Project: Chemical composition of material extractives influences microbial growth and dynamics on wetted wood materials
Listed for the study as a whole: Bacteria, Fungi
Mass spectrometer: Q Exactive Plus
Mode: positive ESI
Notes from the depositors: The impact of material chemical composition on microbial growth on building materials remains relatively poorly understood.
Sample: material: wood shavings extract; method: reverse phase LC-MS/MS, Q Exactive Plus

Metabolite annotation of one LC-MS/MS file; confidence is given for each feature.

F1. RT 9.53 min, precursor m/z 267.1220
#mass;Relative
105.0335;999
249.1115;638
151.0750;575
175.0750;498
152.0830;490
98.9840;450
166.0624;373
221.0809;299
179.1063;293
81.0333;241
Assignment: Ion formula C14H19O5+; adduct and structure open.
Assigned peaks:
  m/z 249.1115 C14H17O4+ (H2O lost)
  m/z 221.0809 C12H13O4+ (C2H6O lost)
  m/z 179.1063 C11H15O2+ (C3H4O3 lost)
  m/z 175.0750 C11H11O2+ (C3H8O3 lost)
  m/z 166.0624 C9H10O3+•
  m/z 152.0830 C9H12O2+•
  m/z 151.0750 C9H11O2+ (C5H8O3 lost)
  m/z 105.0335 C7H5O+ (C7H14O4 lost)
  m/z 81.0333 C5H5O+ (C9H14O4 lost)

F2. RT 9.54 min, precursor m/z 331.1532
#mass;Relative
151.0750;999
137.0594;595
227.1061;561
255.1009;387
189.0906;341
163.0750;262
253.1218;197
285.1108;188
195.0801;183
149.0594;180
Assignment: Likely formula C19H22O5 ([M+H]+, ion C19H23O5+).
Assigned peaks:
  m/z 285.1108 C17H17O4+ (C2H6O lost)
  m/z 255.1009 C16H15O3+ (C3H8O2 lost)
  m/z 253.1218 C17H17O2+ (C2H6O3 lost)
  m/z 227.1061 C15H15O2+ (C4H8O3 lost)
  m/z 195.0801 C14H11O+ (C5H12O4 lost)
  m/z 189.0906 C12H13O2+ (C7H10O3 lost)
  m/z 163.0750 C10H11O2+ (C9H12O3 lost)
  m/z 151.0750 C9H11O2+ (C10H12O3 lost)
  m/z 149.0594 C9H9O2+ (C10H14O3 lost)
  m/z 137.0594 C8H9O2+ (C11H14O3 lost)

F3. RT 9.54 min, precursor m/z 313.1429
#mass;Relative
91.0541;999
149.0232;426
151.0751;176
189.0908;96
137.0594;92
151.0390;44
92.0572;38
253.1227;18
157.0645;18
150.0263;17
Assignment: Ion formula C19H21O4+; adduct and structure open. Likely class: Benzene and substituted derivatives.
Assigned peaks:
  m/z 189.0908 C12H13O2+ (C7H8O2 lost)
  m/z 151.0751 C9H11O2+ (C10H10O2 lost)
  m/z 151.0390 C8H7O3+ (C11H14O lost)
  m/z 149.0232 C8H5O3+ (C11H16O lost)
  m/z 137.0594 C8H9O2+ (C11H12O2 lost)
  m/z 91.0541 C7H7+

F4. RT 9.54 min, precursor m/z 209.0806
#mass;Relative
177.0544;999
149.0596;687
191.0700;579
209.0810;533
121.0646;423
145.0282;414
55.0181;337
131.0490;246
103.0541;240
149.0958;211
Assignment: Tentative: Sinapaldehyde (C11H12O4, [M+H]+), COc1cc(C=CC=O)cc(OC)c1O, or a close isomer. Compound class: Benzenoids > Phenols.
Assigned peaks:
  m/z 209.0810 C11H13O4+ precursor
  m/z 191.0700 C11H11O3+ (H2O lost)
  m/z 177.0544 C10H9O3+ (CH4O lost)
  m/z 149.0596 C9H9O2+ (C2H4O2 lost)
  m/z 145.0282 C9H5O2+ (C2H8O2 lost)
  m/z 131.0490 C9H7O+ (C2H6O3 lost)
  m/z 121.0646 C8H9O+ (C3H4O3 lost)
  m/z 103.0541 C8H7+ (C3H6O4 lost)
  m/z 55.0181 C3H3O+ (C8H10O3 lost)

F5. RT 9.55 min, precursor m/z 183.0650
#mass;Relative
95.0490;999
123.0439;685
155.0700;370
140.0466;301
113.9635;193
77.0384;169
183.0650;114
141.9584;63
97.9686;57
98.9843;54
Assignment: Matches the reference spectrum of Syringaldehyde. Formula C9H10O4, ion [M+H]+, structure c1(OC)cc(C=O)cc(OC)c1O. No standard was run, so an isomer is possible. Belongs to Benzenoids / Phenols.
Assigned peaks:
  m/z 183.0650 C9H11O4+ precursor
  m/z 155.0700 C8H11O3+ (CO lost)
  m/z 140.0466 C7H8O3+•
  m/z 123.0439 C7H7O2+ (C2H4O2 lost)
  m/z 95.0490 C6H7O+ (C3H4O3 lost)
  m/z 77.0384 C6H5+ phenyl

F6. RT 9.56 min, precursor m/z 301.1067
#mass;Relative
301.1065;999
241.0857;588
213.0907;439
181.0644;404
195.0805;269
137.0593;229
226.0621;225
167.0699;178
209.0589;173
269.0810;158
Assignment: Likely formula C17H16O5 ([M+H]+, ion C17H17O5+).
Assigned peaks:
  m/z 301.1065 C17H17O5+ precursor
  m/z 269.0810 C16H13O4+ (CH4O lost)
  m/z 241.0857 C15H13O3+ (C2H4O2 lost)
  m/z 226.0621 C14H10O3+•
  m/z 213.0907 C14H13O2+ (C3H4O3 lost)
  m/z 209.0589 C14H9O2+ (C3H8O3 lost)
  m/z 195.0805 C14H11O+ (C3H6O4 lost)
  m/z 181.0644 C13H9O+ (C4H8O4 lost)
  m/z 167.0699 C9H11O3+ (C8H6O2 lost)
  m/z 137.0593 C8H9O2+ (C9H8O3 lost)

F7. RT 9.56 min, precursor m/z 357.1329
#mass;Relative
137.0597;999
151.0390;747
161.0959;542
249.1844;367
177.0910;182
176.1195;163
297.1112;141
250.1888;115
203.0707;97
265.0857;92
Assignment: Ion formula C20H21O6+; adduct and structure open.
Assigned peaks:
  m/z 297.1112 C18H17O4+ (C2H4O2 lost)
  m/z 265.0857 C17H13O3+ (C3H8O3 lost)
  m/z 203.0707 C12H11O3+ (C8H10O3 lost)
  m/z 177.0910 C11H13O2+ (C9H8O4 lost)
  m/z 176.1195 C12H16O+•
  m/z 161.0959 C11H13O+ (C9H8O5 lost)
  m/z 151.0390 C8H7O3+
  m/z 137.0597 C8H9O2+

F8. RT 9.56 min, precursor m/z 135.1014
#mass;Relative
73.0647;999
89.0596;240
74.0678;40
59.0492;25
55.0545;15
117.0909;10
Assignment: Ion formula C6H15O3+; adduct and structure open. Likely class: Organooxygen compounds.
Assigned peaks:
  m/z 89.0596 C4H9O2+ (C2H6O lost)
  m/z 73.0647 C4H9O+ (C2H6O2 lost)

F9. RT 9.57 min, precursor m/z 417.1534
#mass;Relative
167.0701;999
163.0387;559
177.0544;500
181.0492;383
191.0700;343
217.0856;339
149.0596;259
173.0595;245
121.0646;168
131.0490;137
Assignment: Ion formula C22H25O8+; adduct and structure open. Likely class: Furanoid lignans.
Assigned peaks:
  m/z 217.0856 C13H13O3+
  m/z 191.0700 C11H11O3+
  m/z 181.0492 C9H9O4+
  m/z 177.0544 C10H9O3+
  m/z 173.0595 C11H9O2+
  m/z 167.0701 C9H11O3+
  m/z 163.0387 C9H7O3+
  m/z 149.0596 C9H9O2+
  m/z 131.0490 C9H7O+
  m/z 121.0646 C8H9O+

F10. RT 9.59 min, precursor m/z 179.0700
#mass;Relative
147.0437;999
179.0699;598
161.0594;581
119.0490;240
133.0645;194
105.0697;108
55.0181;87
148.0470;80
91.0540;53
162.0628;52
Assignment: Level 2: Coniferyl aldehyde | C10H10O3 | [M+H]+ | COc1cc(C=CC=O)ccc1O. (Benzenoids > Phenols).
Assigned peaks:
  m/z 179.0699 C10H11O3+ precursor
  m/z 161.0594 C10H9O2+ (H2O lost)
  m/z 147.0437 C9H7O2+ coumaroyl acylium
  m/z 133.0645 C9H9O+ (CH2O2 lost)
  m/z 119.0490 C8H7O+ (C2H4O2 lost)
  m/z 105.0697 C8H9+ (C2H2O3 lost)
  m/z 91.0540 C7H7+ benzyl/tropylium
  m/z 55.0181 C3H3O+ (C7H8O2 lost)

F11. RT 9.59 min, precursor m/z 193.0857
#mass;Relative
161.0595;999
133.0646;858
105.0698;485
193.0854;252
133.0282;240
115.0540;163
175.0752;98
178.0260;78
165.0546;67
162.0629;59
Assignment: Ion formula C11H13O3+; adduct and structure open. Likely class: Phenols. Possibly formed in the source.
Assigned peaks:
  m/z 193.0854 C11H13O3+ precursor
  m/z 175.0752 C11H11O2+ (H2O lost)
  m/z 165.0546 C9H9O3+ (C2H4 lost)
  m/z 161.0595 C10H9O2+ (CH4O lost)
  m/z 133.0646 C9H9O+ (C2H4O2 lost)
  m/z 133.0282 C8H5O2+ (C3H8O lost)
  m/z 115.0540 C9H7+ (C2H6O3 lost)
  m/z 105.0698 C8H9+ (C3H4O3 lost)

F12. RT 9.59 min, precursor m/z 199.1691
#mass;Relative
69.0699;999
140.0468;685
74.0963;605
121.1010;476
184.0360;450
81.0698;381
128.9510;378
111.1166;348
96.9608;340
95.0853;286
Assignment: Ion formula C12H23O2+; adduct and structure open.
Assigned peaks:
  m/z 121.1010 C9H13+ (C3H10O2 lost)
  m/z 111.1166 C8H15+ (C4H8O2 lost)
  m/z 95.0853 C7H11+ (C5H12O2 lost)
  m/z 81.0698 C6H9+ (C6H14O2 lost)
  m/z 69.0699 C5H9+ (C7H14O2 lost)

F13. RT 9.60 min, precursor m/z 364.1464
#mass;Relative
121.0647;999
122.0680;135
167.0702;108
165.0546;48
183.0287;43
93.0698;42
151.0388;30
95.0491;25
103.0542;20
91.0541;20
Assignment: Unassigned.

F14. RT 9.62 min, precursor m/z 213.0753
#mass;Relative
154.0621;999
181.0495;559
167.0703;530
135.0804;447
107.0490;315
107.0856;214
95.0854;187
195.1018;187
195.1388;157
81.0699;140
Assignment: Likely formula C10H12O5 ([M+H]+, ion C10H13O5+).
Assigned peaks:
  m/z 181.0495 C9H9O4+ (CH4O lost)
  m/z 167.0703 C9H11O3+ (CH2O2 lost)
  m/z 154.0621 C8H10O3+•
  m/z 135.0804 C9H11O+ (CH2O4 lost)
  m/z 107.0856 C8H11+ (C2H2O5 lost)
  m/z 107.0490 C7H7O+ (C3H6O4 lost)
  m/z 95.0854 C7H11+ (C3H2O5 lost)
  m/z 81.0699 C6H9+ (C4H4O5 lost)

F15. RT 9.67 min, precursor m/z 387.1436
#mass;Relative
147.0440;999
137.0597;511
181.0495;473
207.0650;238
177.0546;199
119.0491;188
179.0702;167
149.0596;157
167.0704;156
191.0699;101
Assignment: Ion formula C21H23O7+; adduct and structure open.
Assigned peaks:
  m/z 207.0650 C11H11O4+ (C10H12O3 lost)
  m/z 191.0699 C11H11O3+ (C10H12O4 lost)
  m/z 181.0495 C9H9O4+
  m/z 179.0702 C10H11O3+
  m/z 177.0546 C10H9O3+
  m/z 167.0704 C9H11O3+
  m/z 149.0596 C9H9O2+
  m/z 147.0440 C9H7O2+
  m/z 137.0597 C8H9O2+
  m/z 119.0491 C8H7O+

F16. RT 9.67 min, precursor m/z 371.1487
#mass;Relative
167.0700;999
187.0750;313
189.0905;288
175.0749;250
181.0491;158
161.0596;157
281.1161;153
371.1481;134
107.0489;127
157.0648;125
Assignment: Tentative composition C21H23O6+.
Assigned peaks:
  m/z 371.1481 C21H23O6+ precursor
  m/z 281.1161 C18H17O3+ (C3H6O3 lost)
  m/z 189.0905 C12H13O2+ (C9H10O4 lost)
  m/z 187.0750 C12H11O2+ (C9H12O4 lost)
  m/z 181.0491 C9H9O4+ (C12H14O2 lost)
  m/z 175.0749 C11H11O2+ (C10H12O4 lost)
  m/z 167.0700 C9H11O3+
  m/z 161.0596 C10H9O2+
  m/z 157.0648 C11H9O+
  m/z 107.0489 C7H7O+

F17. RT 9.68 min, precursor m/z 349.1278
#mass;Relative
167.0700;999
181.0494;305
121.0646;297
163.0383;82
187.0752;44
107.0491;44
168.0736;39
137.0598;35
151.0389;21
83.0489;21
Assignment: Ion formula C18H21O7+; adduct and structure open.
Assigned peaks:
  m/z 187.0752 C12H11O2+ (C6H10O5 lost)
  m/z 181.0494 C9H9O4+ (C9H12O3 lost)
  m/z 167.0700 C9H11O3+ (C9H10O4 lost)
  m/z 163.0383 C9H7O3+ (C9H14O4 lost)
  m/z 121.0646 C8H9O+
  m/z 107.0491 C7H7O+

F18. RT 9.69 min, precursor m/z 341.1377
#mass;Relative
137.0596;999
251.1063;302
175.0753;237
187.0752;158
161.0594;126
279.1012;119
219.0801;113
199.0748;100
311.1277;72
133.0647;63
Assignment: Ion formula C20H21O5+; adduct and structure open.
Assigned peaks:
  m/z 311.1277 C19H19O4+ (CH2O lost)
  m/z 279.1012 C18H15O3+ (C2H6O2 lost)
  m/z 251.1063 C17H15O2+ (C3H6O3 lost)
  m/z 219.0801 C16H11O+ (C4H10O4 lost)
  m/z 199.0748 C13H11O2+ (C7H10O3 lost)
  m/z 187.0752 C12H11O2+ (C8H10O3 lost)
  m/z 175.0753 C11H11O2+ (C9H10O3 lost)
  m/z 161.0594 C10H9O2+ (C10H12O3 lost)
  m/z 137.0596 C8H9O2+
  m/z 133.0647 C9H9O+

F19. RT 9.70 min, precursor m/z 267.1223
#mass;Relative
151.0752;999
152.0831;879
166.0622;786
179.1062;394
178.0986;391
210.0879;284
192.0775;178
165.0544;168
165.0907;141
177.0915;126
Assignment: Ion formula C14H19O5+; adduct and structure open.
Assigned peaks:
  m/z 210.0879 C11H14O4+•
  m/z 192.0775 C11H12O3+•
  m/z 179.1062 C11H15O2+ (C3H4O3 lost)
  m/z 178.0986 C11H14O2+•
  m/z 177.0915 C11H13O2+ (C3H6O3 lost)
  m/z 166.0622 C9H10O3+•
  m/z 165.0907 C10H13O2+ (C4H6O3 lost)
  m/z 165.0544 C9H9O3+ (C5H10O2 lost)
  m/z 152.0831 C9H12O2+•
  m/z 151.0752 C9H11O2+ (C5H8O3 lost)

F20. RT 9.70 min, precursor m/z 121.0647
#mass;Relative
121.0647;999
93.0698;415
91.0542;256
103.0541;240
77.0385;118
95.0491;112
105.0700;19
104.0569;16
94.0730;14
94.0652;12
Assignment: Ion formula C8H9O+; adduct and structure open. Possibly formed in the source.
Assigned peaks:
  m/z 121.0647 C8H9O+ precursor
  m/z 103.0541 C8H7+ (H2O lost)
  m/z 95.0491 C6H7O+ (C2H2 lost)
  m/z 93.0698 C7H9+ (CO lost)
  m/z 91.0542 C7H7+ (CH2O lost)
  m/z 77.0385 C6H5+ (C2H4O lost)

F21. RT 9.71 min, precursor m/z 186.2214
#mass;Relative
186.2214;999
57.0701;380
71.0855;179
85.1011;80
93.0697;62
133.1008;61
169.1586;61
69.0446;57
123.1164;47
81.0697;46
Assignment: Ion formula C12H28N+; adduct and structure open. Likely class: Organonitrogen compounds.
Assigned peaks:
  m/z 186.2214 C12H28N+ precursor
  m/z 85.1011 C6H13+ (C6H15N lost)
  m/z 71.0855 C5H11+ (C7H17N lost)
  m/z 57.0701 C4H9+ (C8H19N lost)

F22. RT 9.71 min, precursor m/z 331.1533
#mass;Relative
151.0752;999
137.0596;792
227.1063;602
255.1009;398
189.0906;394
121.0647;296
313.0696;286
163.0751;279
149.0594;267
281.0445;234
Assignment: Likely formula C19H22O5 ([M+H]+, ion C19H23O5+).
Assigned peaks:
  m/z 255.1009 C16H15O3+ (C3H8O2 lost)
  m/z 227.1063 C15H15O2+ (C4H8O3 lost)
  m/z 189.0906 C12H13O2+ (C7H10O3 lost)
  m/z 163.0751 C10H11O2+ (C9H12O3 lost)
  m/z 151.0752 C9H11O2+ (C10H12O3 lost)
  m/z 149.0594 C9H9O2+ (C10H14O3 lost)
  m/z 137.0596 C8H9O2+ (C11H14O3 lost)
  m/z 121.0647 C8H9O+

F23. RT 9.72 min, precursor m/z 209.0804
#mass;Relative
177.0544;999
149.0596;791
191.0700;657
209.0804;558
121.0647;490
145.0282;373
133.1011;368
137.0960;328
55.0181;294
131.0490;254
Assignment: [M+H]+ of C11H12O4. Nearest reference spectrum Sinapaldehyde, Oc1c(OC)cc(C=CC=O)cc1OC; the fit is partial, so an isomer is as likely. (Benzenoids > Phenols).
Assigned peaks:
  m/z 209.0804 C11H13O4+ precursor
  m/z 191.0700 C11H11O3+ (H2O lost)
  m/z 177.0544 C10H9O3+ (CH4O lost)
  m/z 149.0596 C9H9O2+ (C2H4O2 lost)
  m/z 145.0282 C9H5O2+ (C2H8O2 lost)
  m/z 131.0490 C9H7O+ (C2H6O3 lost)
  m/z 121.0647 C8H9O+ (C3H4O3 lost)
  m/z 55.0181 C3H3O+ (C8H10O3 lost)

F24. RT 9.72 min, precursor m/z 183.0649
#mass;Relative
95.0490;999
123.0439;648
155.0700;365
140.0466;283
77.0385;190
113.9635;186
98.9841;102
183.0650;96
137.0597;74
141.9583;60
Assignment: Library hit: Syringaldehyde; C9H10O4; [M+H]+; COc1cc(C=O)cc(OC)c1O. Class: Phenols.
Assigned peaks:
  m/z 183.0650 C9H11O4+ precursor
  m/z 155.0700 C8H11O3+ (CO lost)
  m/z 140.0466 C7H8O3+•
  m/z 123.0439 C7H7O2+ (C2H4O2 lost)
  m/z 95.0490 C6H7O+ (C3H4O3 lost)
  m/z 77.0385 C6H5+ phenyl

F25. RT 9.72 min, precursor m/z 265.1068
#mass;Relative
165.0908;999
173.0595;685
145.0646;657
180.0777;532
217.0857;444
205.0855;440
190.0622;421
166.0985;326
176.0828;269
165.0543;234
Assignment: Ion formula C14H17O5+; adduct and structure open.
Assigned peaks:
  m/z 217.0857 C13H13O3+ (CH4O2 lost)
  m/z 205.0855 C12H13O3+ (C2H4O2 lost)
  m/z 190.0622 C11H10O3+•
  m/z 180.0777 C10H12O3+•
  m/z 176.0828 C11H12O2+•
  m/z 173.0595 C11H9O2+ (C3H8O3 lost)
  m/z 166.0985 C10H14O2+•
  m/z 165.0908 C10H13O2+ (C4H4O3 lost)
  m/z 165.0543 C9H9O3+ (C5H8O2 lost)
  m/z 145.0646 C10H9O+ (C4H8O4 lost)

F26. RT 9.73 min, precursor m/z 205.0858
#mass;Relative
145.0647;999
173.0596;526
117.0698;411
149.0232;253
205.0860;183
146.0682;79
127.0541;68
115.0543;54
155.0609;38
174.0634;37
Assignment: Ion formula C12H13O3+; adduct and structure open.
Assigned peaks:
  m/z 205.0860 C12H13O3+ precursor
  m/z 173.0596 C11H9O2+ (CH4O lost)
  m/z 149.0232 C8H5O3+ (C4H8 lost)
  m/z 145.0647 C10H9O+ (C2H4O2 lost)
  m/z 127.0541 C10H7+ (C2H6O3 lost)
  m/z 117.0698 C9H9+ (C3H4O3 lost)
  m/z 115.0543 C9H7+ (C3H6O3 lost)

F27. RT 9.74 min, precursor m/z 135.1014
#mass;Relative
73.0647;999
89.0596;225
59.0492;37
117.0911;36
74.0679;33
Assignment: Ion formula C6H15O3+; adduct and structure open. Likely class: Organooxygen compounds.
Assigned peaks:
  m/z 89.0596 C4H9O2+ (C2H6O lost)
  m/z 73.0647 C4H9O+ (C2H6O2 lost)

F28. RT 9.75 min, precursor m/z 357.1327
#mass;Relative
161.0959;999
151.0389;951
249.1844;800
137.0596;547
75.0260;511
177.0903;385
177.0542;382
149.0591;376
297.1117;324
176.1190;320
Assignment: Ion formula C20H21O6+; adduct and structure open.
Assigned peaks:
  m/z 297.1117 C18H17O4+ (C2H4O2 lost)
  m/z 177.0903 C11H13O2+ (C9H8O4 lost)
  m/z 177.0542 C10H9O3+ (C10H12O3 lost)
  m/z 176.1190 C12H16O+•
  m/z 161.0959 C11H13O+ (C9H8O5 lost)
  m/z 151.0389 C8H7O3+
  m/z 149.0591 C9H9O2+
  m/z 137.0596 C8H9O2+

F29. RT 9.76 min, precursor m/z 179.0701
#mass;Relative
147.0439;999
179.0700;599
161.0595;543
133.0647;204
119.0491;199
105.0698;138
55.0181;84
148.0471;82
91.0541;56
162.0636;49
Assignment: C10H10O3, seen as [M+H]+. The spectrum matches Coniferyl aldehyde, COc1cc(C=CC=O)ccc1O (MSI level 2). Belongs to Benzenoids / Phenols.
Assigned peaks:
  m/z 179.0700 C10H11O3+ precursor
  m/z 161.0595 C10H9O2+ (H2O lost)
  m/z 147.0439 C9H7O2+ coumaroyl acylium
  m/z 133.0647 C9H9O+ (CH2O2 lost)
  m/z 119.0491 C8H7O+ (C2H4O2 lost)
  m/z 105.0698 C8H9+ (C2H2O3 lost)
  m/z 91.0541 C7H7+ benzyl/tropylium
  m/z 55.0181 C3H3O+ (C7H8O2 lost)

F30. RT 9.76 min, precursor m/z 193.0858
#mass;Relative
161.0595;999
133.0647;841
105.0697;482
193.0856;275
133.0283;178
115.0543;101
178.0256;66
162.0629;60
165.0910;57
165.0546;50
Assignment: Ion formula C11H13O3+; adduct and structure open. Likely class: Phenols.
Assigned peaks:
  m/z 193.0856 C11H13O3+ precursor
  m/z 165.0910 C10H13O2+ (CO lost)
  m/z 165.0546 C9H9O3+ (C2H4 lost)
  m/z 161.0595 C10H9O2+ (CH4O lost)
  m/z 133.0647 C9H9O+ (C2H4O2 lost)
  m/z 133.0283 C8H5O2+ (C3H8O lost)
  m/z 115.0543 C9H7+ (C2H6O3 lost)
  m/z 105.0697 C8H9+ (C3H4O3 lost)

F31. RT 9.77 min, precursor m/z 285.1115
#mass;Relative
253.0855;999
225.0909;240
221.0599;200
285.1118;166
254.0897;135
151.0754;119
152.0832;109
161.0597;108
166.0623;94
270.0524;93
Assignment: Ion formula C17H17O4+; adduct and structure open.
Assigned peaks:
  m/z 285.1118 C17H17O4+ precursor
  m/z 253.0855 C16H13O3+ (CH4O lost)
  m/z 225.0909 C15H13O2+ (C2H4O2 lost)
  m/z 221.0599 C15H9O2+ (C2H8O2 lost)
  m/z 161.0597 C10H9O2+ (C7H8O2 lost)
  m/z 152.0832 C9H12O2+•
  m/z 151.0754 C9H11O2+ (C8H6O2 lost)

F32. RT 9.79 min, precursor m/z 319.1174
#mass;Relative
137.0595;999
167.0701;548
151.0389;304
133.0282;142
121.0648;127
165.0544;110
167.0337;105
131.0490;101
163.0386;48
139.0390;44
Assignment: Likely formula C17H18O6 ([M+H]+, ion C17H19O6+).
Assigned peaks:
  m/z 167.0701 C9H11O3+ (C8H8O3 lost)
  m/z 167.0337 C8H7O4+ (C9H12O2 lost)
  m/z 165.0544 C9H9O3+ (C8H10O3 lost)
  m/z 163.0386 C9H7O3+ (C8H12O3 lost)
  m/z 151.0389 C8H7O3+ (C9H12O3 lost)
  m/z 139.0390 C7H7O3+ (C10H12O3 lost)
  m/z 137.0595 C8H9O2+ (C9H10O4 lost)
  m/z 133.0282 C8H5O2+ (C9H14O4 lost)
  m/z 131.0490 C9H7O+ (C8H12O5 lost)
  m/z 121.0648 C8H9O+ (C9H10O5 lost)

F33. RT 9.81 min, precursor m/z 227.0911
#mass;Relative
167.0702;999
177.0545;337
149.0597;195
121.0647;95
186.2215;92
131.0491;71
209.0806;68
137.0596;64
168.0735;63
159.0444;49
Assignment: Likely formula C11H14O5 ([M+H]+, ion C11H15O5+).
Assigned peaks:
  m/z 209.0806 C11H13O4+ (H2O lost)
  m/z 177.0545 C10H9O3+ (CH6O2 lost)
  m/z 167.0702 C9H11O3+ (C2H4O2 lost)
  m/z 159.0444 C10H7O2+ (CH8O3 lost)
  m/z 149.0597 C9H9O2+ (C2H6O3 lost)
  m/z 137.0596 C8H9O2+ (C3H6O3 lost)
  m/z 131.0491 C9H7O+ (C2H8O4 lost)
  m/z 121.0647 C8H9O+ (C3H6O4 lost)

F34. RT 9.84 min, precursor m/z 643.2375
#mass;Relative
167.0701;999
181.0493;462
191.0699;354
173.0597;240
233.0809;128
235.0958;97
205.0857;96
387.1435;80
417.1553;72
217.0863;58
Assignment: Formula C33H38O13, ion [M+H]+. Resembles HDPP-syringaresinol (COc1cc(C(=O)C(CO)Oc2c(OC)cc(C3OCC4C(c5cc(OC)c(O)c(OC)c5)OCC34)cc2OC)cc(OC)c1O) but not peak for peak; possibly an isomer.
Assigned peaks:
  m/z 417.1553 C22H25O8+
  m/z 235.0958 C13H15O4+
  m/z 233.0809 C13H13O4+
  m/z 217.0863 C13H13O3+
  m/z 205.0857 C12H13O3+
  m/z 191.0699 C11H11O3+
  m/z 181.0493 C9H9O4+
  m/z 173.0597 C11H9O2+
  m/z 167.0701 C9H11O3+

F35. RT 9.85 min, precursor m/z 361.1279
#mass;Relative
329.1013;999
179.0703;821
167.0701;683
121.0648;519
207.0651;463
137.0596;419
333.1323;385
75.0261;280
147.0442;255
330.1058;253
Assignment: Ion formula C19H21O7+; adduct and structure open.
Assigned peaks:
  m/z 333.1323 C18H21O6+ (CO lost)
  m/z 329.1013 C18H17O6+ (CH4O lost)
  m/z 207.0651 C11H11O4+ (C8H10O3 lost)
  m/z 179.0703 C10H11O3+ (C9H10O4 lost)
  m/z 167.0701 C9H11O3+ (C10H10O4 lost)
  m/z 147.0442 C9H7O2+
  m/z 137.0596 C8H9O2+
  m/z 121.0648 C8H9O+

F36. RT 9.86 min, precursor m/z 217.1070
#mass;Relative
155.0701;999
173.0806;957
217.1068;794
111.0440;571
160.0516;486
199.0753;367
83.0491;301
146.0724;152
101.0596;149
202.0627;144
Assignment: Ion formula C10H17O5+; adduct and structure open.
Assigned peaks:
  m/z 217.1068 C10H17O5+ precursor
  m/z 173.0806 C8H13O4+ (C2H4O lost)
  m/z 155.0701 C8H11O3+ (C2H6O2 lost)
  m/z 146.0724 C10H10O+•
  m/z 111.0440 C6H7O2+ (C4H10O3 lost)
  m/z 101.0596 C5H9O2+ (C5H8O3 lost)
  m/z 83.0491 C5H7O+ (C5H10O4 lost)
Candidates, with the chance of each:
  Lactone G (AA-DEG), O=C1CCCCC(=O)OCCOCCO1 as [M+H]+: 0.13
  bis(2-hydroxyethyl) hexanedioate, O=C(CCCCC(=O)OCCO)OCCO as [M+H-H2O]+: 0.10
  something else: 0.77

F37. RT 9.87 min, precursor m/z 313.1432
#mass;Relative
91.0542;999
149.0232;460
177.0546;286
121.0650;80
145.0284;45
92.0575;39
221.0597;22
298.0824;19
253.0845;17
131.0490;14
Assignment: Ion formula C19H21O4+; adduct and structure open. Likely class: Benzene and substituted derivatives.
Assigned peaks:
  m/z 177.0546 C10H9O3+ (C9H12O lost)
  m/z 149.0232 C8H5O3+ (C11H16O lost)
  m/z 145.0284 C9H5O2+ (C10H16O2 lost)
  m/z 121.0650 C8H9O+ (C11H12O3 lost)
  m/z 91.0542 C7H7+

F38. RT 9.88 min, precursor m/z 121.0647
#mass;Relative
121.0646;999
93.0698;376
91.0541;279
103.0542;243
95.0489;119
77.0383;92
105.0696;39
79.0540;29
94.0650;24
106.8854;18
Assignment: Ion formula C8H9O+; adduct and structure open. Possibly formed in the source.
Assigned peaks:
  m/z 121.0646 C8H9O+ precursor
  m/z 103.0542 C8H7+ (H2O lost)
  m/z 95.0489 C6H7O+ (C2H2 lost)
  m/z 93.0698 C7H9+ (CO lost)
  m/z 91.0541 C7H7+ (CH2O lost)
  m/z 79.0540 C6H7+ (C2H2O lost)
  m/z 77.0383 C6H5+ (C2H4O lost)
